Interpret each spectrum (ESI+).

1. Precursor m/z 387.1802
69.0355;3  77.0385;5 [C6H5+]  79.0564;6  91.0550;3  93.0700;12 [C7H9+]  103.0545;12 [C8H7+]  105.0706;100 [C8H9+]  119.0518;3  121.0647;12 [C8H9O+]  129.0589;4
Which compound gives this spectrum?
C22H27O6+; most likely C22H26O6 as [M+H]+. No structure assigned. tR 311 s.
Ranked candidates for C22H26O6 [M+H]+: Cc1ccc(C2OC3COC(c4ccc(C)cc4)OC3C(C(O)CO)O2)cc1 0.51; Cc1ccc(C2OCC(C3OC(c4ccc(C)cc4)OC3C(O)CO)O2)cc1 0.05; Cc1ccc(C2OCC(C(O)C(O)C3COC(c4ccc(C)cc4)O3)O2)cc1 0.04; none of these 0.40

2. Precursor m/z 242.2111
41.0405;4  43.0222;14  43.0286;4  55.0566;30  57.0352;2  57.0746;2  65.0423;7  67.0552;100 [C5H7+]  69.0705;35 [C5H9+]  71.0491;10 [C4H7O+]  77.0411;12  79.0552;42 [C6H7+]  81.0705;97 [C6H9+]  83.0876;53  85.0672;5  93.0702;27 [C7H9+]  95.0854;91 [C7H11+]  97.0998;45 [C7H13+]  99.0833;6  105.0688;9 [C8H9+]  105.0762;6  107.0838;27  109.1015;64 [C8H13+]  111.1223;9  115.1083;6  119.0847;10 [C9H11+]  121.1004;13 [C9H13+]  123.1175;60 [C9H15+]  133.1003;7 [C10H13+]  147.1145;18  149.1335;4  179.1739;39  189.1605;52  207.1700;4  225.1865;31 [C14H25O2+]  242.2144;14 [precursor]
Best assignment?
The ion is C14H28NO2+. tR 316 s.

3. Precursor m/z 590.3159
111.0448;8 [C6H7O2+]  129.0488;2  129.0570;2  155.0674;6  173.0801;21 [C8H13O4+]  183.1012;5 [C10H15O3+]  201.1084;13  227.1310;4  373.1888;34 [C18H29O8+]  373.2212;10 [C19H33O7+]  501.2491;8 [C28H37O8+]  573.2850;100 [C28H45O12+]  590.3128;56 [precursor]
Identity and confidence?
C28H48NO12+; most likely C28H44O12 as [M+NH4]+. No structure assigned. tR 337 s.
Ranked candidates for C28H44O12 [M+NH4]+: O=C1CCCCC(=O)OCCCCOC(=O)CCC(=O)OCCCCOC(=O)CCCCC(=O)OCCCCO1 (in silico) 0.11; none of these 0.89

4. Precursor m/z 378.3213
45.0366;2  72.0822;2 [C4H10N+]  118.0864;1  132.1021;15 [C6H14NO2+]  206.1393;2  210.1349;1  286.2742;47 [C17H36NO2+]  360.3085;2 [C20H42NO4+]  378.3216;100 [precursor]
What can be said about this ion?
The ion is C20H44NO5+. tR 349 s.
Ranked candidates for C20H44NO5 [M]+: CCCCCCCCCCCC[N+](CCO)(CC(O)CO)CC(O)CO (in silico) 0.20; none of these 0.80

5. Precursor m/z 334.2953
45.0372;3  57.0727;1  58.0673;2  71.0869;1  72.0825;2  74.0620;3  86.0611;4 [C4H8NO+]  88.0766;27 [C4H10NO+]  100.0771;1  104.0714;3 [C4H10NO2+]  132.1028;11 [C6H14NO2+]  162.1134;4 [C7H16NO3+]  166.1076;5 [C6H16NO4+]  228.2308;1  242.2480;67 [C15H32NO+]  254.2490;2  286.2744;34 [C17H36NO2+]  316.2852;5 [C18H38NO3+]  334.2944;100 [precursor]
Best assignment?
C18H40NO4+; most likely C18H39NO4 as [M+H]+. No structure assigned. Class: Organonitrogen compounds. tR 352 s.
Ranked candidates for C18H39NO4 [M+H]+: CCCCCCCCCCCC[N+]([O-])(CCO)CCOCCO (in silico) 0.12; 3-[2,3-dihydroxypropyl(dodecyl)amino]propane-1,2-diol, CCCCCCCCCCCCN(CC(O)CO)CC(O)CO 0.11; none of these 0.77

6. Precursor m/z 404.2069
69.0356;7  77.0403;3  83.0504;3  85.0293;2  91.0556;3  93.0713;11 [C7H9+]  105.0704;100 [C8H9+]  111.0447;3  119.0495;2  121.0653;44 [C8H9O+]  129.0551;5 [C6H9O3+]  147.0656;6 [C6H11O4+]  267.1230;5 [C14H19O5+]  387.1797;10 [C22H27O6+]
Best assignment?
The ion is C22H30NO6+. tR 325 s.

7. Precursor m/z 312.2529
55.0573;6  67.0559;16 [C5H7+]  69.0713;10 [C5H9+]  71.0882;5  77.0395;5 [C6H5+]  79.0558;15 [C6H7+]  81.0355;7  81.0714;19 [C6H9+]  91.0575;17  93.0717;19  95.0497;10 [C6H7O+]  95.0882;18  105.0704;10 [C8H9+]  107.0869;14 [C8H11+]  109.0636;8 [C7H9O+]  109.1051;11  121.1028;18 [C9H13+]  123.0816;7 [C8H11O+]  125.0952;11 [C8H13O+]  131.0843;6 [C10H11+]  133.1023;6 [C10H13+]  135.1141;7  137.1086;6  139.1117;7 [C9H15O+]  151.1113;17 [C10H15O+]  155.1063;7 [C9H15O2+]  161.1298;7  179.1378;11  202.1359;7  221.1531;6  241.2015;6  259.2094;6  276.2461;6  277.2160;100 [C18H29O2+]  294.2424;22 [C18H32NO2+]  295.2248;49 [C18H31O3+]
What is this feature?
The ion is C18H34NO3+. tR 333 s.

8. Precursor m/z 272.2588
41.0432;3  43.0578;3  58.0674;3  70.0680;4  86.0613;15 [C4H8NO+]  100.0763;21 [C5H10NO+]  118.0860;2  254.2472;100 [C16H32NO+]  272.2580;24 [precursor]
Annotation?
The ion is C16H34NO2+. May be an in-source fragment. tR 349 s.

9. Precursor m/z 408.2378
80.0519;5  105.0697;16 [C8H9+]  107.0500;63 [C7H7O+]  119.0875;17  121.0611;30  133.0632;100 [C9H9O+]  135.0786;20  147.0802;40 [C10H11O+]  165.0933;5  181.0848;98 [C10H13O3+]  349.1598;4  391.2163;12
Best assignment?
C22H34NO6+; most likely C22H30O6 as [M+NH4]+. No structure assigned. tR 308 s.

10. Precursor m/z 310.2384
67.0555;25 [C5H7+]  69.0692;14 [C5H9+]  79.0556;18 [C6H7+]  81.0718;24  91.0548;35 [C7H7+]  93.0686;19 [C7H9+]  95.0492;31 [C6H7O+]  95.0865;37 [C7H11+]  99.0782;10  105.0676;31  107.0867;21 [C8H11+]  109.0640;53 [C7H9O+]  109.1021;17 [C8H13+]  113.0611;19 [C6H9O2+]  117.0721;11  119.0871;42 [C9H11+]  121.1005;14 [C9H13+]  123.0806;11 [C8H11O+]  131.0835;15  133.1042;11  147.1210;12  159.1168;19 [C12H15+]  161.1281;11  173.1395;13  177.1283;9 [C12H17O+]  185.1269;11  201.1588;9  215.1811;12 [C16H23+]  219.1778;12  233.1915;23 [C16H25O+]  247.2079;11 [C17H27O+]  257.1878;29 [C18H25O+]  275.2012;79 [C18H27O2+]  292.1790;11  292.2224;56  293.2124;100 [C18H29O3+]
What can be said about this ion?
The ion is C18H32NO3+. tR 317 s.

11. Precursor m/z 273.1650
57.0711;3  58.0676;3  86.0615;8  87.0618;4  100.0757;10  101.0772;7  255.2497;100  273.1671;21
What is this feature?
Not annotated. tR 349 s.

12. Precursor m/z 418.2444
46.0667;4  55.0608;9  83.0495;5 [C5H7O+]  101.0600;20 [C5H9O2+]  111.0434;42 [C6H7O2+]  129.0552;58 [C6H9O3+]  165.0966;10  183.1020;8 [C10H15O3+]  201.1141;75 [C10H17O4+]  329.1576;21 [C16H25O7+]  383.2309;4  401.2190;100 [C20H33O8+]
What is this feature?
The ion is C20H36NO8+. tR 315 s.

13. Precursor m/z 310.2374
55.0212;14  55.0565;9  57.0728;13  67.0560;13  69.0708;10 [C5H9+]  79.0550;12 [C6H7+]  81.0707;14 [C6H9+]  85.0660;12 [C5H9O+]  91.0553;12 [C7H7+]  93.0713;16 [C7H9+]  95.0498;27 [C6H7O+]  95.0869;12 [C7H11+]  105.0704;17 [C8H9+]  107.0843;8 [C8H11+]  111.0438;13 [C6H7O2+]  119.0862;13 [C9H11+]  121.0298;16 [C7H5O2+]  121.1009;14 [C9H13+]  135.0777;7  137.0945;17  141.0890;9  149.0938;15  153.0889;13  161.1339;9 [C12H17+]  173.1308;23  175.1134;7  177.1287;10 [C12H17O+]  179.1418;7 [C12H19O+]  181.1293;8  237.2195;7 [C16H29O+]  247.2061;41 [C17H27O+]  265.2146;29 [C17H29O2+]  275.2006;43 [C18H27O2+]  292.2244;16 [C18H30NO2+]  293.2107;100 [C18H29O3+]  310.2363;15 [precursor]
Which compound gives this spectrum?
The ion is C18H32NO3+. tR 352 s.

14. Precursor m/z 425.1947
137.0646;4  202.0848;4  203.0880;10  219.0871;3  231.0711;7  231.0874;4 [C10H15O6+]  232.0837;3  233.0971;5 [C17H13O+]  248.0837;22  259.0671;2  259.0789;5  260.0775;4  262.1058;5  263.1052;17 [C18H15O2+]  265.0865;4  269.1910;4  276.0667;4  276.0766;7  276.0919;4  277.0811;5  291.1037;32 [C19H15O3+]  292.1157;13  293.0836;11 [C18H13O4+]  308.0971;14  323.1312;100 [C20H19O4+]  425.1973;24 [precursor]
Identity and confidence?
The ion is C25H29O6+. tR 341 s.

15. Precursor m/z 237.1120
41.0441;3  57.0751;3  65.0384;4  77.0396;15 [C6H5+]  81.0690;7 [C6H9+]  92.0248;7  93.0338;3  105.0339;9 [C7H5O+]  105.0733;2  107.0859;3  120.0906;2  121.0280;13 [C7H5O2+]  133.0281;7 [C8H5O2+]  135.0440;14 [C8H7O2+]  149.0223;51 [C8H5O3+]  163.0395;100 [C9H7O3+]  189.0691;4
Identity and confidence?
C13H17O4+; most likely C13H16O4 as [M+H]+. No structure assigned. Class: Benzene and substituted derivatives. tR 343 s.
Ranked candidates for C13H16O4 [M+H]+: Butyl methyl phthalate, CCCCOC(=O)c1ccccc1C(=O)OC 0.34; none of these 0.66

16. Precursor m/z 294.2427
55.0200;14  55.0566;20  67.0561;47  69.0702;18 [C5H9+]  77.0387;18 [C6H5+]  79.0544;48 [C6H7+]  81.0704;60 [C6H9+]  83.0494;14 [C5H7O+]  83.0864;14 [C6H11+]  91.0538;52 [C7H7+]  93.0694;30 [C7H9+]  95.0855;34 [C7H11+]  97.0643;34 [C6H9O+]  97.0987;13  105.0698;44 [C8H9+]  107.0856;37 [C8H11+]  109.0650;12 [C7H9O+]  109.1027;40 [C8H13+]  119.0860;18 [C9H11+]  121.1014;23 [C9H13+]  125.0958;18 [C8H13O+]  131.0883;19  133.1004;40 [C10H13+]  135.1158;23 [C10H15+]  137.0948;19 [C9H13O+]  143.0841;14 [C11H11+]  147.1144;14  151.1089;19  161.1301;14  165.1275;19 [C11H17O+]  171.1144;16  231.2098;15 [C17H27+]  241.1933;18 [C18H25+]  249.2150;14  259.1988;29  277.2155;100 [C18H29O2+]
What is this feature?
The ion is C18H32NO2+. tR 317 s.

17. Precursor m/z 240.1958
41.0418;7  45.0378;4  53.0412;3  55.0574;9  57.0376;7  65.0408;3  67.0557;60 [C5H7+]  69.0722;11  71.0535;6  73.0292;6 [C3H5O2+]  77.0395;23 [C6H5+]  79.0551;44 [C6H7+]  81.0712;64 [C6H9+]  83.0872;15 [C6H11+]  85.0666;5 [C5H9O+]  91.0557;29 [C7H7+]  93.0712;47 [C7H9+]  95.0859;100 [C7H11+]  97.0662;3  97.1042;6  105.0719;7  107.0851;21 [C8H11+]  109.1032;22  117.0730;2  119.0879;8  121.1039;29  131.0898;7  133.1016;5  135.1187;19  145.1019;6 [C11H13+]  159.1158;3  161.1301;3  177.1646;4 [C13H21+]  187.1465;8 [C14H19+]  223.1734;12
What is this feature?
The ion is C14H26NO2+. tR 316 s.

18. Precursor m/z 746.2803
103.0524;2  111.0417;3  117.0407;18  131.0501;19 [C9H7O+]  145.0283;6 [C9H5O2+]  147.0398;9  161.0594;32 [C10H9O2+]  163.0720;12  177.0561;100 [C10H9O3+]  179.0716;6 [C10H11O3+]  291.0997;53 [C19H15O3+]  485.1556;34 [C29H25O7+]  517.1837;55 [C30H29O8+]  535.2267;11 [C38H31O3+]  711.2303;13
Annotation?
C40H44NO13+; most likely C40H40O13 as [M+NH4]+. No structure assigned. tR 312 s.
Ranked candidates for C40H40O13 [M+NH4]+: COc1cc(C=CC(=O)OCC=Cc2ccc(OC(COC(=O)C=Cc3ccc(O)c(OC)c3)C(O)c3ccc(O)c(OC)c3)c(OC)c2)ccc1O (in silico) 0.22; none of these 0.78

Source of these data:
Source given for the study: unidentified soil organisms
MS platform: TripleTOF 5600
Sample: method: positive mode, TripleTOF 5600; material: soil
Project: Nitrogen deposition soil samples
Repository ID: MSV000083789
